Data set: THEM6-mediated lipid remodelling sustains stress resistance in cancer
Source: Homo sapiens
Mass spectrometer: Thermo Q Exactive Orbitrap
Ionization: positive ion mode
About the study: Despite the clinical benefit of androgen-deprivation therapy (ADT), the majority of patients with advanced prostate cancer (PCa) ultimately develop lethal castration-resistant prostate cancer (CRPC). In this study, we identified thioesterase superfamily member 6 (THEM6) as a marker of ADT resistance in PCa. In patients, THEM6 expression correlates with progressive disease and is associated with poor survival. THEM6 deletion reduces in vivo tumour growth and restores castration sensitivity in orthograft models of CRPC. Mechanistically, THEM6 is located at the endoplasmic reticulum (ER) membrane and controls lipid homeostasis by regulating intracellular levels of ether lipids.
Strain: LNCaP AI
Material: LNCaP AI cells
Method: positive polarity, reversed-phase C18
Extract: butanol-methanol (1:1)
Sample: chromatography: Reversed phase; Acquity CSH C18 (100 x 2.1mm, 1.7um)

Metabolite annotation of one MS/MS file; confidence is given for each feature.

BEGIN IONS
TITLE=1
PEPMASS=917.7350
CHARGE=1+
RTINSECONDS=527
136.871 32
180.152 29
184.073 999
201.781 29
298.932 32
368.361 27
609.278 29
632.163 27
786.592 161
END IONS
Not annotated.

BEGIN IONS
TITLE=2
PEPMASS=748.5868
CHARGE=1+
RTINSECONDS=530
86.096 18
184.073 999 C5H15NO4P+
748.584 31 C41H83NO8P+ (precursor)
END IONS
Ion C41H83NO8P+, likely [M+H]+ of C41H82NO8P; structure open. Likely class: Glycerophospholipids.

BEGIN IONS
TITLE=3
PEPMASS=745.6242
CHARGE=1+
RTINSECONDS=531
86.096 22
184.073 999 C5H15NO4P+
185.077 64
END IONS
[M+H]+ of SM 37:1;O2, C42H85N2O6P.

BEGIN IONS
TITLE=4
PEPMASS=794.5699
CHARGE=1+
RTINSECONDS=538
86.096 26
132.138 74 C7H18NO+
184.073 999 C5H15NO4P+
367.320 22
653.550 124 C43H73O4+
END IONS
Composition C45H81NO8P+; not identified further. Likely class: Glycerophospholipids.

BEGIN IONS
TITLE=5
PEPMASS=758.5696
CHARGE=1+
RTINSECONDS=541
86.097 28
184.073 999 C5H15NO4P+
185.076 35
603.535 129 C39H71O4+
END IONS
Ion C42H81NO8P+, likely [M+H]+ of C42H80NO8P; structure open. Likely class: Glycerophospholipids.

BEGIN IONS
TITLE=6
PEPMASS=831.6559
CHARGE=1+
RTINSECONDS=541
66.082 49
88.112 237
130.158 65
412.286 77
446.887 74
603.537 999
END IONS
Not annotated.

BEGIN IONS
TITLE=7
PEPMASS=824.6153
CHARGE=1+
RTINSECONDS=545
86.096 18
184.073 999 C5H15NO4P+
824.611 13 C47H87NO8P+ (precursor)
END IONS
Ion C47H87NO8P+, likely [M+H]+ of C47H86NO8P; structure open. Likely class: Glycerophospholipids.

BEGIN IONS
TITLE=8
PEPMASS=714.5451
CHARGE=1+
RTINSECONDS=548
56.893 81
57.034 104 C3H5O+
62.958 102
85.090 121
95.085 187 C7H11+
121.102 108 C9H13+
147.879 96
204.154 111
262.085 116 C10H17NO5P+
275.028 117
297.820 122
325.273 659 C20H37O3+
337.277 122 C24H35N+•
350.930 120
351.289 999 C22H39O3+
540.732 164
541.322 128
570.203 125
END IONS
Ion C40H77NO7P+, likely [M+H]+ of C40H76NO7P; structure open. Likely class: Glycerophospholipids.
